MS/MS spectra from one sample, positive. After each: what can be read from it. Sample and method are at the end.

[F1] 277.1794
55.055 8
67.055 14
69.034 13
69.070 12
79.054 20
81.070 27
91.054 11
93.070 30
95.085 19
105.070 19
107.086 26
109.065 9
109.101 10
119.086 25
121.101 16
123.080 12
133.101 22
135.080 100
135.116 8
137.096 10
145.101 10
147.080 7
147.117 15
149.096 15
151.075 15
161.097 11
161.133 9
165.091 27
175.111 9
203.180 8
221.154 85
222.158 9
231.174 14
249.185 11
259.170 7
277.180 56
Composition C17H25O3+; not identified further. It comes off at 4.3 min.
Peak formulas, by exact mass: 55.055 = C4H7+ | 67.055 = C5H7+ | 69.034 = C4H5O+ | 69.070 = C5H9+ | 79.054 = C6H7+ | 81.070 = C6H9+ | 91.054 = C7H7+ | 93.070 = C7H9+ | 95.085 = C7H11+ | 105.070 = C8H9+ | 107.086 = C8H11+ | 109.065 = C7H9O+ | 109.101 = C8H13+ | 119.086 = C9H11+ | 121.101 = C9H13+ | 123.080 = C8H11O+ | 133.101 = C10H13+ | 135.080 = C9H11O+ | 135.116 = C10H15+ | 137.096 = C9H13O+ | 145.101 = C11H13+ | 147.080 = C10H11O+ | 147.117 = C11H15+ | 149.096 = C10H13O+ | 151.075 = C9H11O2+ | 161.097 = C11H13O+ | 161.133 = C12H17+ | 165.091 = C10H13O2+ | 175.111 = C12H15O+ | 203.180 = C15H23+ | 221.154 = C14H21O2+ | 231.174 = C16H23O+ | 249.185 = C16H25O2+ | 259.170 = C17H23O2+ | 277.180 = C17H25O3+ precursor

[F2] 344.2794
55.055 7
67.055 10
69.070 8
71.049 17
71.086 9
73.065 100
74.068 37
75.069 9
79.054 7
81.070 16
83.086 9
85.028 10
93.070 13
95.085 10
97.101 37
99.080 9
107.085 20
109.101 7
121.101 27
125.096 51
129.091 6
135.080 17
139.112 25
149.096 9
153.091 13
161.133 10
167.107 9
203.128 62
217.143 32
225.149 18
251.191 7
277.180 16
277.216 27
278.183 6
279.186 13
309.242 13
Ion C19H38NO4+, likely [M+NH4]+ of C19H34O4; structure open. It comes off at 4.3 min.
Peak formulas, by exact mass: 55.055 = C4H7+ | 67.055 = C5H7+ | 69.070 = C5H9+ | 71.049 = C4H7O+ | 71.086 = C5H11+ | 73.065 = C4H9O+ | 79.054 = C6H7+ | 81.070 = C6H9+ | 83.086 = C6H11+ | 85.028 = C4H5O2+ | 93.070 = C7H9+ | 95.085 = C7H11+ | 97.101 = C7H13+ | 99.080 = C6H11O+ | 107.085 = C8H11+ | 109.101 = C8H13+ | 121.101 = C9H13+ | 125.096 = C8H13O+ | 129.091 = C7H13O2+ | 135.080 = C9H11O+ | 139.112 = C9H15O+ | 149.096 = C10H13O+ | 153.091 = C9H13O2+ | 161.133 = C12H17+ | 167.107 = C10H15O2+ | 203.128 = C10H19O4+ | 217.143 = C11H21O4+ | 277.216 = C18H29O2+ | 309.242 = C19H33O3+

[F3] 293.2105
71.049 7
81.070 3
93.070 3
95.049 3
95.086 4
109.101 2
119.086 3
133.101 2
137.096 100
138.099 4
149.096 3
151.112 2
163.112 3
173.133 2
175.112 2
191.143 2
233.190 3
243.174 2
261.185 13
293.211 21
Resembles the [M+H]+ spectrum of 5'-Carboxy-alpha-chromanol (Cc1c(C)c2c(c(C)c1O)CCC(C)(CCCC(C)C(=O)O)O2, m/z 321.2060); the precursor differs by -CO. That gives C18H28O3 ([M+H]+). The scaffold is a hypothesis. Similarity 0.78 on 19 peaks. It comes off at 4.4 min.
Peak formulas, by exact mass: 81.070 = C6H9+ | 93.070 = C7H9+ | 95.086 = C7H11+ | 109.101 = C8H13+ | 119.086 = C9H11+ | 133.101 = C10H13+ | 137.096 = C9H13O+ | 149.096 = C10H13O+ | 151.112 = C10H15O+ | 173.133 = C13H17+ | 175.112 = C12H15O+ | 293.211 = C18H29O3+ precursor

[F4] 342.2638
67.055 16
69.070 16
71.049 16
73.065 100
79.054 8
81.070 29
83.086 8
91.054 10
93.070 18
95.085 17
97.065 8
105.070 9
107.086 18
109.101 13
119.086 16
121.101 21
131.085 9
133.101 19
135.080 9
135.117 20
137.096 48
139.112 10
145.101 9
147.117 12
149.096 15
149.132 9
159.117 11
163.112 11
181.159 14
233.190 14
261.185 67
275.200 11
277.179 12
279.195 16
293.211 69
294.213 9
Composition C19H36NO4+; not identified further. It comes off at 4.4 min.
Peak formulas, by exact mass: 67.055 = C5H7+ | 69.070 = C5H9+ | 71.049 = C4H7O+ | 73.065 = C4H9O+ | 79.054 = C6H7+ | 81.070 = C6H9+ | 83.086 = C6H11+ | 91.054 = C7H7+ | 93.070 = C7H9+ | 95.085 = C7H11+ | 97.065 = C6H9O+ | 105.070 = C8H9+ | 107.086 = C8H11+ | 109.101 = C8H13+ | 119.086 = C9H11+ | 121.101 = C9H13+ | 131.085 = C10H11+ | 133.101 = C10H13+ | 135.080 = C9H11O+ | 135.117 = C10H15+ | 137.096 = C9H13O+ | 139.112 = C9H15O+ | 145.101 = C11H13+ | 147.117 = C11H15+ | 149.096 = C10H13O+ | 149.132 = C11H17+ | 159.117 = C12H15+ | 163.112 = C11H15O+ | 181.159 = C12H21O+ | 233.190 = C16H25O+ | 261.185 = C17H25O2+ | 275.200 = C18H27O2+ | 279.195 = C17H27O3+ | 293.211 = C18H29O3+

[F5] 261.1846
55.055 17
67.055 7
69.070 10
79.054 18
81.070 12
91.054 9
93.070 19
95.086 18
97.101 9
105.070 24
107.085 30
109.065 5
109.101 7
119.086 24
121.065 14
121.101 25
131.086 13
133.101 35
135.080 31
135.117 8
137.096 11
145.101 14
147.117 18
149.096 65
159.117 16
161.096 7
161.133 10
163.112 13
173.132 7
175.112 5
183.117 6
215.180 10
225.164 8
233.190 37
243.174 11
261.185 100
Composition C17H25O2+; not identified further. Possibly an in-source product of F4. It comes off at 4.4 min.
Peak formulas, by exact mass: 55.055 = C4H7+ | 67.055 = C5H7+ | 69.070 = C5H9+ | 79.054 = C6H7+ | 81.070 = C6H9+ | 91.054 = C7H7+ | 93.070 = C7H9+ | 95.086 = C7H11+ | 97.101 = C7H13+ | 105.070 = C8H9+ | 107.085 = C8H11+ | 109.065 = C7H9O+ | 109.101 = C8H13+ | 119.086 = C9H11+ | 121.065 = C8H9O+ | 121.101 = C9H13+ | 131.086 = C10H11+ | 133.101 = C10H13+ | 135.080 = C9H11O+ | 135.117 = C10H15+ | 137.096 = C9H13O+ | 145.101 = C11H13+ | 147.117 = C11H15+ | 149.096 = C10H13O+ | 159.117 = C12H15+ | 161.096 = C11H13O+ | 161.133 = C12H17+ | 163.112 = C11H15O+ | 173.132 = C13H17+ | 175.112 = C12H15O+ | 183.117 = C14H15+ | 215.180 = C16H23+ | 225.164 = C17H21+ | 233.190 = C16H25O+ | 243.174 = C17H23O+ | 261.185 = C17H25O2+ precursor

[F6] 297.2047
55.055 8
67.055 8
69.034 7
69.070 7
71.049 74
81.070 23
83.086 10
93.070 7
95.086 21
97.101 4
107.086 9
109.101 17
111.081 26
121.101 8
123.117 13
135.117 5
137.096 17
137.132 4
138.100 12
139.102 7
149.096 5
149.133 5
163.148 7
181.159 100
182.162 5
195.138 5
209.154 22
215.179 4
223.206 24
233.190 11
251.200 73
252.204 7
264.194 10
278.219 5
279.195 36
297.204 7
Composition C17H29O4+; not identified further. It comes off at 4.4 min.
Peak formulas, by exact mass: 55.055 = C4H7+ | 67.055 = C5H7+ | 69.034 = C4H5O+ | 69.070 = C5H9+ | 71.049 = C4H7O+ | 81.070 = C6H9+ | 83.086 = C6H11+ | 93.070 = C7H9+ | 95.086 = C7H11+ | 97.101 = C7H13+ | 107.086 = C8H11+ | 109.101 = C8H13+ | 111.081 = C7H11O+ | 121.101 = C9H13+ | 123.117 = C9H15+ | 135.117 = C10H15+ | 137.096 = C9H13O+ | 137.132 = C10H17+ | 149.096 = C10H13O+ | 149.133 = C11H17+ | 163.148 = C12H19+ | 181.159 = C12H21O+ | 195.138 = C12H19O2+ | 209.154 = C13H21O2+ | 215.179 = C16H23+ | 223.206 = C15H27O+ | 233.190 = C16H25O+ | 251.200 = C16H27O2+ | 279.195 = C17H27O3+ | 297.204 = C17H29O4+ precursor

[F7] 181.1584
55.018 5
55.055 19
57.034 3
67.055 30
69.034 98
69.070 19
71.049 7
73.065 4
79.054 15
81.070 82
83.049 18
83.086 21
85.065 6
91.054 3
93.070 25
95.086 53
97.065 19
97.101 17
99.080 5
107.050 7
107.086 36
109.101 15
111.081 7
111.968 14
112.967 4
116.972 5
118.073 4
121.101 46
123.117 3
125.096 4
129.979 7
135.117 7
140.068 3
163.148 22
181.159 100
Composition C12H21O+; not identified further. Possibly an in-source product of F6. It comes off at 4.4 min.
Peak formulas, by exact mass: 55.018 = C3H3O+ | 55.055 = C4H7+ | 67.055 = C5H7+ | 69.034 = C4H5O+ | 69.070 = C5H9+ | 71.049 = C4H7O+ | 79.054 = C6H7+ | 81.070 = C6H9+ | 83.049 = C5H7O+ | 83.086 = C6H11+ | 85.065 = C5H9O+ | 93.070 = C7H9+ | 95.086 = C7H11+ | 97.065 = C6H9O+ | 97.101 = C7H13+ | 99.080 = C6H11O+ | 107.086 = C8H11+ | 109.101 = C8H13+ | 111.081 = C7H11O+ | 121.101 = C9H13+ | 125.096 = C8H13O+ | 135.117 = C10H15+ | 163.148 = C12H19+ | 181.159 = C12H21O+ precursor

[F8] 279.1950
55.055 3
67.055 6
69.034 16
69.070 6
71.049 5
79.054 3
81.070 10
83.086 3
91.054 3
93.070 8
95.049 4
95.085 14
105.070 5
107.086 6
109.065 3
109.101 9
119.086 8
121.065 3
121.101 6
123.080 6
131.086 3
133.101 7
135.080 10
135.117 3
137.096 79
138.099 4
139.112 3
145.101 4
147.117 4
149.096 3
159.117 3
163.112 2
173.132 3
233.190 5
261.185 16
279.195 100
Composition C17H27O3+; not identified further. Possibly an in-source product of F6. It comes off at 4.5 min.
Peak formulas, by exact mass: 55.055 = C4H7+ | 67.055 = C5H7+ | 69.034 = C4H5O+ | 69.070 = C5H9+ | 71.049 = C4H7O+ | 81.070 = C6H9+ | 93.070 = C7H9+ | 95.049 = C6H7O+ | 95.085 = C7H11+ | 105.070 = C8H9+ | 107.086 = C8H11+ | 109.101 = C8H13+ | 119.086 = C9H11+ | 121.101 = C9H13+ | 123.080 = C8H11O+ | 133.101 = C10H13+ | 135.080 = C9H11O+ | 137.096 = C9H13O+ | 145.101 = C11H13+ | 147.117 = C11H15+ | 149.096 = C10H13O+ | 233.190 = C16H25O+ | 261.185 = C17H25O2+ | 279.195 = C17H27O3+ precursor

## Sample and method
Source given for the study: environmental samples
MS platform: Q Exactive
Preparation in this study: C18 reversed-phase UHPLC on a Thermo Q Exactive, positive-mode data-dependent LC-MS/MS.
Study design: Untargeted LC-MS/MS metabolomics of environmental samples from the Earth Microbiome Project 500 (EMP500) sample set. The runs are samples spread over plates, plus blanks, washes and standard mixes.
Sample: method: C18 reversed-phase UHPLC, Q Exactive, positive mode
Data set: EMP 500 Metabolomics
MassIVE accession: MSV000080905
